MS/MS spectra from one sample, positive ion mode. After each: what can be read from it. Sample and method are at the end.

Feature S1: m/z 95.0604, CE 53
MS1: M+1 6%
54.0343 Th / 100 C3H4N+ loss of C2H3N, 55.0420 Th / 2
Annotation?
Composition C5H7N2+; not identified further. Estimated probability 1.00. Elutes at 0.4 min.

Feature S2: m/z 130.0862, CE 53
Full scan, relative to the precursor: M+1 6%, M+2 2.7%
57.0703 Th / 9 C4H9+ loss of C2H3NO2, 70.0290 Th / 4 C3H4NO+ loss of C3H8O, 71.0129 Th / 79 C3H3O2+ loss of C3H9N, 74.0965 Th / 9 C4H12N+ loss of C2O2
84.0812 Th / 5 C5H10N+ loss of CH2O2, 85.0398 Th / 10, 88.0394 Th / 100 C3H6NO2+ loss of C3H6, 130.0866 Th / 3 precursor
Which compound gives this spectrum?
Composition C6H12NO2+; not identified further. Estimated probability 1.00. Elutes at 0.4 min.

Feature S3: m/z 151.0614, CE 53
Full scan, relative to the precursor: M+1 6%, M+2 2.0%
50.8984 Th / 1, 54.0341 Th / 2 C3H4N+ loss of C3H3N3O, 55.0294 Th / 6 C2H3N2+ loss of C4H4N2O, 62.9002 Th / 2
67.0293 Th / 3 C3H3N2+ loss of C3H4N2O, 79.0290 Th / 2 C4H3N2+ loss of C2H4N2O, 81.0446 Th / 2 C4H5N2+ loss of C2H2N2O, 82.0399 Th / 4 C3H4N3+ loss of C3H3NO
94.0401 Th / 4 C4H4N3+ loss of C2H3NO, 106.0401 Th / 2 C5H4N3+ loss of CH3NO, 108.0558 Th / 2 C5H6N3+ loss of HNCO, 110.0351 Th / 13 C4H4N3O+ loss of C2H3N
124.0506 Th / 5 C5H6N3O+ loss of HCN, 133.0510 Th / 7 C6H5N4+ loss of H2O, 139.0139 Th / 2, 151.0616 Th / 100 precursor
Best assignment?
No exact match. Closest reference: Hypoxanthine, O=c1[nH]cnc2[nH]cnc12 ([M+H]+ 137.0458), shifted by +14.0157 (+CH2). (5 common, 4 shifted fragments) So [M+H]+ of C6H6N4O. The link is tentative. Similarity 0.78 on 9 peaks. Elutes at 0.4 min.

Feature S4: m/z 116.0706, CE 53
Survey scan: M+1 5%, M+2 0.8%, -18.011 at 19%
61.0833 Th / 3, 70.0289 Th / 6 C3H4NO+ loss of C2H6O, 70.0653 Th / 65 C4H8N+ loss of CH2O2, 71.0130 Th / 100 C3H3O2+ loss of C2H7N
88.0394 Th / 96 C3H6NO2+ loss of C2H4, 93.0237 Th / 4, 103.9595 Th / 3, 116.0705 Th / 27 precursor
Identity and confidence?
Ion C5H10NO2+, likely [M+H]+ of C5H9NO2; structure open. Estimated probability 0.97. Elutes at 0.4 min.

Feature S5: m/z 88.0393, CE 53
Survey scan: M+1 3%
64.9221 Th / 3, 70.0653 Th / 17, 71.0129 Th / 100 C3H3O2+ loss of NH3, 76.9301 Th / 3
88.0393 Th / 24 precursor
Annotation?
Composition C3H6NO2+; not identified further. Estimated probability 1.00. Elutes at 0.4 min.

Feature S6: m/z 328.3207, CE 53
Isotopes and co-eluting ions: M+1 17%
55.0546 Th / 6 C4H7+, 57.0574 Th / 6, 57.0702 Th / 15 C4H9+, 70.0652 Th / 13 C4H8N+
72.0809 Th / 89 C4H10N+, 90.0915 Th / 18 C4H12NO+, 147.9570 Th / 6, 234.0533 Th / 6
266.2148 Th / 6, 283.2638 Th / 18 C18H35O2+ loss of C2H7N, 328.3213 Th / 100 precursor
Which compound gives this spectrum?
Ion C20H42NO2+, likely [M+H]+ of C20H41NO2; structure open. Estimated probability 0.97. Elutes at 0.5 min.
Ranked candidates for C20H41NO2 [M+H]+: 2-(dimethylamino)ethyl hexadecanoate, CCCCCCCCCCCCCCCC(=O)OCCN(C)C: 16%; 1-(dimethylamino)ethyl hexadecanoate, CCCCCCCCCCCCCCCC(=O)OC(C)N(C)C: 9%; not listed: 75%

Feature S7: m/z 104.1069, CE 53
58.0655 Th / 100 C3H8N+ loss of C2H6O, 60.0811 Th / 16 C3H10N+ loss of C2H4O, 60.0835 Th / 2, 87.0441 Th / 4
94.8727 Th / 2, 104.1070 Th / 57 precursor
What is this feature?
Composition C5H14NO+; not identified further. Class: Organonitrogen compounds. Estimated probability 1.00. Elutes at 0.7 min.

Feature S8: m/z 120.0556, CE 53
52.0186 Th / 100 C3H2N+ loss of C3H4N2, 79.0291 Th / 88 C4H3N2+ loss of C2H3N, 92.0032 Th / 41
What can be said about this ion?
Composition C6H6N3+; not identified further. Estimated probability 1.00. Elutes at 0.7 min.

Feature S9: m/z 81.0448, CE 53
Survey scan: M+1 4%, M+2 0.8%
53.9979 Th / 54, 54.0343 Th / 100 C3H4N+ loss of HCN, 67.0294 Th / 2, 77.8870 Th / 2
81.0448 Th / 61 precursor
Annotation?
Ion C4H5N2+, likely [M+H]+ of C4H4N2; structure open. Estimated probability 0.90. Elutes at 0.8 min.
Ranked candidates for C4H4N2 [M+H]+: Pyrimidine, c1cncnc1: 30%; Pyrazine, c1cnccn1: 17%; Succinonitrile, N#CCCC#N: 9%; Pyridazine, c1ccnnc1: 8%; cyclobut-3-ene-1,2-diimine, N=c1ccc1=N: 6%; not listed: 30%

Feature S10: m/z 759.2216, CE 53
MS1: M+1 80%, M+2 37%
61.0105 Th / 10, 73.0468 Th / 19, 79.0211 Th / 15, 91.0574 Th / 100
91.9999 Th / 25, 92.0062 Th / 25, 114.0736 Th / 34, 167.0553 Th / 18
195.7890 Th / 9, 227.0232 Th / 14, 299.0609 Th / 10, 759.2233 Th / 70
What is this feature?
Unknown. Elutes at 0.9 min.

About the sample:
Organism: Mus musculus
Mass spectrometer: Thermo Q Exactive Orbitrap
Material: duodenum intestinal content
Treatment: intracerebroventricular leptin
Time: 4 h after injection
Dose: 3 µg per mouse
Run details: chromatography: HILIC; Merck SeQuant ZIC-HILIC (150 x 2.1 mm, 5 µm); treatment group: Leptin
Dataset: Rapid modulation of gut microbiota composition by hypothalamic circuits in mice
